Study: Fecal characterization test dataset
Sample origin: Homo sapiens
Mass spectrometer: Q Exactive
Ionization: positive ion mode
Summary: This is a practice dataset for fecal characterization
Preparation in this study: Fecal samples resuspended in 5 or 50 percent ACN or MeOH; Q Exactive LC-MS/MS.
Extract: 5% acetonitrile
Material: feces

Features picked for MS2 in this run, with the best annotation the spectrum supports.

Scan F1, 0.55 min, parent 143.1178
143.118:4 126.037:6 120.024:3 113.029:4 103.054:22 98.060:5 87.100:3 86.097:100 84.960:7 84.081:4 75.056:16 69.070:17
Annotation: Composition C7H15N2O+; not identified further. Likely class: Carboxylic acids and derivatives. Possibly formed in the source.
Annotated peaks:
  143.118 C7H15N2O+ (precursor)
  98.060 C5H8NO+
  86.097 C5H12N+
  75.056 C2H7N2O+
  69.070 C5H9+

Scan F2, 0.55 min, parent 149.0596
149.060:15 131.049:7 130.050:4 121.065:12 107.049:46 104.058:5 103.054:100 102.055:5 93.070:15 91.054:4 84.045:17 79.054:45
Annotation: Likely formula C9H8O2 ([M+H]+, ion C9H9O2+).
Annotated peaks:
  149.060 C9H9O2+ (precursor)
  131.049 C9H7O+
  121.065 C8H9O+
  107.049 C7H7O+
  103.054 C8H7+
  93.070 C7H9+
  91.054 C7H7+
  79.054 C6H7+

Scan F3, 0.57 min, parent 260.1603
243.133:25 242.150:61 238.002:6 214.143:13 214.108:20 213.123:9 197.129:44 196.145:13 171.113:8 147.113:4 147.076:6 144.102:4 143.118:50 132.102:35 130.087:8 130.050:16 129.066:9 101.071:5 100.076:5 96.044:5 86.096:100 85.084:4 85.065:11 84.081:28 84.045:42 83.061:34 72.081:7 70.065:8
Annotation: Likely formula C11H21N3O4 ([M+H]+, ion C11H22N3O4+). Likely class: Carboxylic acids and derivatives.
Annotated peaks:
  243.133 C11H19N2O4+
  242.150 C11H20N3O3+
  214.108 C10H16NO4+
  213.123 C10H17N2O3+
  197.129 C10H17N2O2+
  196.145 C10H18N3O+
  171.113 C8H15N2O2+
  147.076 C5H11N2O3+
  144.102 C7H14NO2+
  143.118 C7H15N2O+
  132.102 C6H14NO2+
  130.087 C6H12NO2+
  130.050 C5H8NO3+
  129.066 C5H9N2O2+
  101.071 C4H9N2O+
  100.076 C5H10NO+
  96.044 C5H6NO+
  86.096 C5H12N+
  85.065 C5H9O+
  84.081 C5H10N+
  84.045 C4H6NO+
  83.061 C4H7N2+
  72.081 C4H10N+
  70.065 C4H8N+
Ranked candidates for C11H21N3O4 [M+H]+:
  Gln-Ile, CCC(C)C(NC(=O)C(N)CCC(N)=O)C(=O)O, p=0.13
  Gln-Leu, CC(C)CC(NC(=O)C(N)CCC(N)=O)C(=O)O, p=0.04
  other, p=0.83

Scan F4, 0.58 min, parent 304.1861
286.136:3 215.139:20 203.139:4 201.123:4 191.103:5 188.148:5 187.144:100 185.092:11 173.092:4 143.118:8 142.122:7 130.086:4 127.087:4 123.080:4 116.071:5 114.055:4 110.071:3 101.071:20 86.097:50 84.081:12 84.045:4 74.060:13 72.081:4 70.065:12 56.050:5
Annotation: Likely formula C13H25N3O5 ([M+H]+, ion C13H26N3O5+). Likely class: Polypeptides.
Annotated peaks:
  215.139 C10H19N2O3+
  201.123 C9H17N2O3+
  191.103 C7H15N2O4+
  187.144 C9H19N2O2+
  185.092 C8H13N2O3+
  143.118 C7H15N2O+
  142.122 C8H16NO+
  127.087 C6H11N2O+
  116.071 C5H10NO2+
  114.055 C5H8NO2+
  101.071 C4H9N2O+
  86.097 C5H12N+
  84.081 C5H10N+
  84.045 C4H6NO+
  74.060 C3H8NO+
  70.065 C4H8N+
  56.050 C3H6N+
Ranked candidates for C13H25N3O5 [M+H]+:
  Thr-Leu-Ala, CC(C)CC(NC(=O)C(N)C(C)O)C(=O)NC(C)C(=O)O, p=0.29
  Thr-Ile-Ala, CCC(C)C(NC(=O)C(N)C(C)O)C(=O)NC(C)C(=O)O, p=0.12
  other, p=0.59

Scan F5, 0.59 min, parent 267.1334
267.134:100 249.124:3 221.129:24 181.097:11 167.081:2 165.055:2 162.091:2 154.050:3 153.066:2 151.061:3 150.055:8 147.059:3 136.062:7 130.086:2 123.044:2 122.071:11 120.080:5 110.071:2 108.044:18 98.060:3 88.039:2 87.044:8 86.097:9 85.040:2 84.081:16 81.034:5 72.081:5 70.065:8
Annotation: Likely formula C13H18N2O4 ([M+H]+, ion C13H19N2O4+). Likely class: Carboxylic acids and derivatives.
Annotated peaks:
  267.134 C13H19N2O4+ (precursor)
  249.124 C13H17N2O3+
  221.129 C12H17N2O2+
  181.097 C9H13N2O2+
  167.081 C8H11N2O2+
  165.055 C9H9O3+
  162.091 C10H12NO+
  154.050 C7H8NO3+
  153.066 C7H9N2O2+
  150.055 C8H8NO2+
  130.086 C6H12NO2+
  123.044 C7H7O2+
  120.080 C8H10N+
  108.044 C6H6NO+
  98.060 C5H8NO+
  88.039 C3H6NO2+
  87.044 C4H7O2+
  86.097 C5H12N+
  85.040 C3H5N2O+
  84.081 C5H10N+
  81.034 C5H5O+
  72.081 C4H10N+
  70.065 C4H8N+

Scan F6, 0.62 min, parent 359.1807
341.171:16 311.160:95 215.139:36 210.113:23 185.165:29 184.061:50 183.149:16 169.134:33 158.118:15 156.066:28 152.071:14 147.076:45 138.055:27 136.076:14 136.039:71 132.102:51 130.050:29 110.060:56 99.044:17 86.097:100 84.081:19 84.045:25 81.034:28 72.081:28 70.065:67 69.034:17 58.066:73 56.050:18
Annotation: Likely formula C16H26N2O7 ([M+H]+, ion C16H27N2O7+).
Annotated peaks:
  341.171 C16H25N2O6+
  311.160 C15H23N2O5+
  215.139 C10H19N2O3+
  210.113 C11H16NO3+
  185.165 C10H21N2O+
  184.061 C8H10NO4+
  183.149 C10H19N2O+
  169.134 C9H17N2O+
  158.118 C8H16NO2+
  156.066 C7H10NO3+
  152.071 C8H10NO2+
  147.076 C5H11N2O3+
  138.055 C7H8NO2+
  136.076 C8H10NO+
  136.039 C7H6NO2+
  132.102 C6H14NO2+
  130.050 C5H8NO3+
  110.060 C6H8NO+
  99.044 C5H7O2+
  86.097 C5H12N+
  84.081 C5H10N+
  84.045 C4H6NO+
  81.034 C5H5O+
  72.081 C4H10N+
  70.065 C4H8N+
  69.034 C4H5O+
  58.066 C3H8N+
  56.050 C3H6N+

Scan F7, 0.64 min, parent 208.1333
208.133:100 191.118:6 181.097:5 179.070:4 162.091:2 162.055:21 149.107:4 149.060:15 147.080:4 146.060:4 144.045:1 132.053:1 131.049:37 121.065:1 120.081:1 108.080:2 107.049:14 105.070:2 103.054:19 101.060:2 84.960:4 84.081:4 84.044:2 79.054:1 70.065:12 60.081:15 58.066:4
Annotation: Composition C12H18NO2+; not identified further.
Annotated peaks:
  208.133 C12H18NO2+ (precursor)
  162.091 C10H12NO+
  149.060 C9H9O2+
  147.080 C10H11O+
  146.060 C9H8NO+
  131.049 C9H7O+
  108.080 C7H10N+
  107.049 C7H7O+
  105.070 C8H9+
  103.054 C8H7+
  101.060 C5H9O2+
  84.081 C5H10N+
  84.044 C4H6NO+
  70.065 C4H8N+
  60.081 C3H10N+
  58.066 C3H8N+
Ranked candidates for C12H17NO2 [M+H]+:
  Phenylalanine betaine, C[N+](C)(C)C(Cc1ccccc1)C(=O)[O-], p=0.11
  other, p=0.89

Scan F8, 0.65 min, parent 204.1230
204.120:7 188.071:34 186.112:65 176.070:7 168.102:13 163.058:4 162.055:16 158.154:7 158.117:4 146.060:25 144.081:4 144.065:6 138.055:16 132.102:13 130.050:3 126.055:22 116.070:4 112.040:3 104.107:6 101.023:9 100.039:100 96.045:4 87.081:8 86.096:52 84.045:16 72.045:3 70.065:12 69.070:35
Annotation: Composition C9H18NO4+; not identified further.
Annotated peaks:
  186.112 C9H16NO3+
  168.102 C9H14NO2+
  144.065 C6H10NO3+
  138.055 C7H8NO2+
  132.102 C6H14NO2+
  126.055 C6H8NO2+
  104.107 C5H14NO+
  101.023 C4H5O3+
  100.039 C4H6NO2+
  87.081 C5H11O+
  86.096 C5H12N+
  84.045 C4H6NO+
  70.065 C4H8N+
  69.070 C5H9+

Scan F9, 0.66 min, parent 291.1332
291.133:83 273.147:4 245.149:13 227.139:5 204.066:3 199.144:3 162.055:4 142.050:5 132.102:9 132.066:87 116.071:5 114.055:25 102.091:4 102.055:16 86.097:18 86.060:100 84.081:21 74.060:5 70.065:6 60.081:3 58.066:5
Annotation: Composition C15H19N2O4+; not identified further.
Annotated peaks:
  291.133 C15H19N2O4+ (precursor)
  162.055 C9H8NO2+
  142.050 C6H8NO3+
  132.102 C6H14NO2+
  132.066 C5H10NO3+
  116.071 C5H10NO2+
  114.055 C5H8NO2+
  102.091 C5H12NO+
  102.055 C4H8NO2+
  86.097 C5H12N+
  86.060 C4H8NO+
  84.081 C5H10N+
  74.060 C3H8NO+
  70.065 C4H8N+
  58.066 C3H8N+
Ranked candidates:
  2-(butanoylamino)-3-(5-hydroxy-1H-indol-3-yl)propanoic acid, CCCC(=O)NC(Cc1c[nH]c2ccc(O)cc12)C(=O)O as [M+H]+, p=0.07
  C[N+](C)(C)CC(O)CC(=O)N1C(=O)c2ccccc2C1=O as [M]+ (in silico), p=0.06
  other, p=0.87

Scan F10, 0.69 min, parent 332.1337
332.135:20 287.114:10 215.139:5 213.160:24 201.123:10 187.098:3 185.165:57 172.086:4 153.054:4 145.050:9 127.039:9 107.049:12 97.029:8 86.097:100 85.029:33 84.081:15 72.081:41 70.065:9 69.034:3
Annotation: Composition C14H22NO8+; not identified further.
Annotated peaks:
  332.135 C14H22NO8+ (precursor)
  145.050 C6H9O4+
  127.039 C6H7O3+
  107.049 C7H7O+
  97.029 C5H5O2+
  85.029 C4H5O2+

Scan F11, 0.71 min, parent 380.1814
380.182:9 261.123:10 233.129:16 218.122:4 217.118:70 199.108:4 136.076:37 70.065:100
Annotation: Likely formula C18H25N3O6 ([M+H]+, ion C18H26N3O6+).
Annotated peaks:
  380.182 C18H26N3O6+ (precursor)
  261.123 C14H17N2O3+
  233.129 C13H17N2O2+
  217.118 C9H17N2O4+
  199.108 C9H15N2O3+
  136.076 C8H10NO+
  70.065 C4H8N+
Ranked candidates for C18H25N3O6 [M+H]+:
  Tyr-Pro-Thr, CC(O)C(NC(=O)C1CCCN1C(=O)C(N)Cc1ccc(O)cc1)C(=O)O, p=0.49
  Thr-Pro-Tyr, CC(O)C(N)C(=O)N1CCCC1C(=O)NC(Cc1ccc(O)cc1)C(=O)O, p=0.04
  other, p=0.47

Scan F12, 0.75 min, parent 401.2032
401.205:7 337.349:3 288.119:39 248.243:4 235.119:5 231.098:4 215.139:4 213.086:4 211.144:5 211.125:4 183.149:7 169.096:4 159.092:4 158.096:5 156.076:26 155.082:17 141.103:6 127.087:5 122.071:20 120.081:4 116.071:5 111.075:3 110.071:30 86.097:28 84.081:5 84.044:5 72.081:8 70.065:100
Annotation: Likely formula C17H28N4O7 ([M+H]+, ion C17H29N4O7+). Likely class: Polypeptides.
Annotated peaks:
  401.205 C17H29N4O7+ (precursor)
  288.119 C11H18N3O6+
  215.139 C10H19N2O3+
  211.144 C11H19N2O2+
  183.149 C10H19N2O+
  159.092 C10H11N2+
  158.096 C11H12N+
  156.076 C6H10N3O2+
  155.082 C7H11N2O2+
  141.103 C7H13N2O+
  127.087 C6H11N2O+
  122.071 C6H8N3+
  120.081 C8H10N+
  116.071 C5H10NO2+
  110.071 C5H8N3+
  86.097 C5H12N+
  84.081 C5H10N+
  84.044 C4H6NO+
  72.081 C4H10N+
  70.065 C4H8N+
Ranked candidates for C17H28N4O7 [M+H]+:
  CC(C)CC(N)C(=O)N1CCCC1C(=O)NCC(=O)NC(CC(=O)O)C(=O)O (in silico), p=0.07
  CCC(C)C(N)C(=O)N1CCCC1C(=O)NCC(=O)NC(CC(=O)O)C(=O)O (in silico), p=0.04
  other, p=0.89

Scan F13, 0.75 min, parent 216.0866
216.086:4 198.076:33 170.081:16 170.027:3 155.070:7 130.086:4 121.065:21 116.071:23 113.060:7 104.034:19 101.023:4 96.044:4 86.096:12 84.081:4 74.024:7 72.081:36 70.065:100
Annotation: Likely formula C9H13NO5 ([M+H]+, ion C9H14NO5+). Likely class: Carboxylic acids and derivatives.
Annotated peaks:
  216.086 C9H14NO5+ (precursor)
  198.076 C9H12NO4+
  170.081 C8H12NO3+
  155.070 C8H11O3+
  121.065 C8H9O+
  116.071 C5H10NO2+
  113.060 C6H9O2+
  104.034 C3H6NO3+
  86.096 C5H12N+
  74.024 C2H4NO2+
  72.081 C4H10N+
  70.065 C4H8N+
Ranked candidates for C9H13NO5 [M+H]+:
  Succinyl-L-proline, O=C(O)CCC(=O)N1CCCC1C(=O)O, p=0.23
  1-(2-carboxypropanoyl)pyrrolidine-2-carboxylic acid, CC(C(=O)O)C(=O)N1CCCC1C(=O)O (in silico), p=0.07
  other, p=0.70

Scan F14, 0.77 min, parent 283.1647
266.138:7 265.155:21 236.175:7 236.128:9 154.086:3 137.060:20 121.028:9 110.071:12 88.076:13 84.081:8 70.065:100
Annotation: Tentative composition C14H23N2O4+.
Annotated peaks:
  266.138 C14H20NO4+
  265.155 C14H21N2O3+
  236.128 C13H18NO3+
  137.060 C8H9O2+
  121.028 C7H5O2+
  88.076 C4H10NO+
  84.081 C5H10N+
  70.065 C4H8N+

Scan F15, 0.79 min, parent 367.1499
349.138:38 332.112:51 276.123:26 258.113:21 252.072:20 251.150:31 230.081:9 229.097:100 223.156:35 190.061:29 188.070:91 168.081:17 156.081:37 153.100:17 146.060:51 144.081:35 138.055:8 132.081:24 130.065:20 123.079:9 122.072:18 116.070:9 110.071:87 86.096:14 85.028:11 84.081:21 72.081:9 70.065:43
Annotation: Likely formula C17H22N2O7 ([M+H]+, ion C17H23N2O7+).
Annotated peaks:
  332.112 C17H18NO6+
  276.123 C15H18NO4+
  258.113 C15H16NO3+
  230.081 C13H12NO3+
  229.097 C13H13N2O2+
  223.156 C13H21NO2+•
  188.070 C11H10NO2+
  168.081 C12H10N+
  156.081 C11H10N+
  146.060 C9H8NO+
  144.081 C10H10N+
  138.055 C7H8NO2+
  132.081 C9H10N+
  130.065 C9H8N+
  116.070 C5H10NO2+
  86.096 C5H12N+
  85.028 C4H5O2+
  84.081 C5H10N+
  72.081 C4H10N+
  70.065 C4H8N+
Ranked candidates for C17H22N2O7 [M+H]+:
  1-beta-D-Glucopyranosyl-L-tryptophan, NC(Cc1cn(C2OC(CO)C(O)C(O)C2O)c2ccccc12)C(=O)O, p=0.09
  Tryptophan 2-C-mannoside, NC(Cc1c(C2OC(CO)C(O)C(O)C2O)[nH]c2ccccc12)C(=O)O, p=0.06
  other, p=0.85

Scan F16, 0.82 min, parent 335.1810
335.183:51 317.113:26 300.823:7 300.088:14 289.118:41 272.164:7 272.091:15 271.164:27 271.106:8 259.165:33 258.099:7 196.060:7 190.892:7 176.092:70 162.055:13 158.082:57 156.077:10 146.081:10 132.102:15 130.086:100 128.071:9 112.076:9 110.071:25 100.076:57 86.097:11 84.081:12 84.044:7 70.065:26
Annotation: Likely formula C14H26N2O7 ([M+H]+, ion C14H27N2O7+). Likely class: Carboxylic acids and derivatives.
Annotated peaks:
  335.183 C14H27N2O7+ (precursor)
  271.164 C13H23N2O4+
  259.165 C12H23N2O4+
  176.092 C7H14NO4+
  162.055 C9H8NO2+
  158.082 C7H12NO3+
  146.081 C6H12NO3+
  132.102 C6H14NO2+
  130.086 C6H12NO2+
  128.071 C6H10NO2+
  112.076 C6H10NO+
  100.076 C5H10NO+
  86.097 C5H12N+
  84.081 C5H10N+
  84.044 C4H6NO+
  70.065 C4H8N+

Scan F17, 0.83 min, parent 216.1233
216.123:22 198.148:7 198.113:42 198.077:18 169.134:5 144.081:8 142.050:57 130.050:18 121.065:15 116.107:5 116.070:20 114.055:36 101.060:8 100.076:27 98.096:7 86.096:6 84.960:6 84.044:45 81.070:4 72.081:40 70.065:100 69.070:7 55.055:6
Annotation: Likely formula C10H17NO4 ([M+H]+, ion C10H18NO4+).
Annotated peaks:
  216.123 C10H18NO4+ (precursor)
  198.113 C10H16NO3+
  144.081 C10H10N+
  142.050 C6H8NO3+
  130.050 C5H8NO3+
  121.065 C8H9O+
  116.107 C6H14NO+
  116.070 C5H10NO2+
  114.055 C5H8NO2+
  101.060 C5H9O2+
  100.076 C5H10NO+
  98.096 C6H12N+
  86.096 C5H12N+
  84.044 C4H6NO+
  81.070 C6H9+
  72.081 C4H10N+
  70.065 C4H8N+
  69.070 C5H9+
  55.055 C4H7+

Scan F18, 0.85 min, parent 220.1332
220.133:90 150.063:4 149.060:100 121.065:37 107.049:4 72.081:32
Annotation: Composition C13H18NO2+; not identified further.
Annotated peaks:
  220.133 C13H18NO2+ (precursor)
  149.060 C9H9O2+
  121.065 C8H9O+
  72.081 C4H10N+

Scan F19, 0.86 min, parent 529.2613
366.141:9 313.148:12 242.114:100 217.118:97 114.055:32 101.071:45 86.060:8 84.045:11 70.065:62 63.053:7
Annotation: Likely formula C22H36N6O9 ([M+H]+, ion C22H37N6O9+). Likely class: Polypeptides.
Annotated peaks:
  366.141 C15H20N5O6+
  242.114 C10H16N3O4+
  217.118 C9H17N2O4+
  114.055 C5H8NO2+
  101.071 C4H9N2O+
  86.060 C4H8NO+
  84.045 C4H6NO+
  70.065 C4H8N+

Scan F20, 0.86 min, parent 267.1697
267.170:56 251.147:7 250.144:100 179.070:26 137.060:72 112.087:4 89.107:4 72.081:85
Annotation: Composition C14H23N2O3+; not identified further. Likely class: Phenols.
Annotated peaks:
  267.170 C14H23N2O3+ (precursor)
  250.144 C14H20NO3+
  179.070 C10H11O3+
  137.060 C8H9O2+
  72.081 C4H10N+

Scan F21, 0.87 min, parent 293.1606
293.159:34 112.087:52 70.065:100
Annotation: Tentative composition C14H21N4O3+.
Annotated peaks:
  293.159 C14H21N4O3+ (precursor)
  112.087 C5H10N3+
  70.065 C4H8N+

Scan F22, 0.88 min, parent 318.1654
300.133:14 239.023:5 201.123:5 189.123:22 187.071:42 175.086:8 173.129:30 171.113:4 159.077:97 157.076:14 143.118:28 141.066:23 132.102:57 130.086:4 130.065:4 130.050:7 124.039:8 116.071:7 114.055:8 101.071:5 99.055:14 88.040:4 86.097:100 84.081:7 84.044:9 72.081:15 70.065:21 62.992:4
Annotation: Likely formula C13H23N3O6 ([M+H]+, ion C13H24N3O6+). Likely class: Polypeptides.
Annotated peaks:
  201.123 C9H17N2O3+
  189.123 C8H17N2O3+
  187.071 C7H11N2O4+
  175.086 C10H11N2O+
  173.129 C8H17N2O2+
  171.113 C8H15N2O2+
  159.077 C6H11N2O3+
  157.076 C10H9N2+
  143.118 C7H15N2O+
  141.066 C6H9N2O2+
  132.102 C6H14NO2+
  130.065 C9H8N+
  130.050 C5H8NO3+
  124.039 C6H6NO2+
  116.071 C5H10NO2+
  114.055 C5H8NO2+
  101.071 C4H9N2O+
  99.055 C4H7N2O+
  88.040 C3H6NO2+
  86.097 C5H12N+
  84.081 C5H10N+
  84.044 C4H6NO+
  72.081 C4H10N+
  70.065 C4H8N+
Ranked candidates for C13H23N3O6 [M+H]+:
  Asp-Ala-Leu, CC(C)CC(NC(=O)C(C)NC(=O)C(N)CC(=O)O)C(=O)O, p=0.17
  Asp-Ala-Ile, CCC(C)C(NC(=O)C(C)NC(=O)C(N)CC(=O)O)C(=O)O, p=0.11
  other, p=0.72
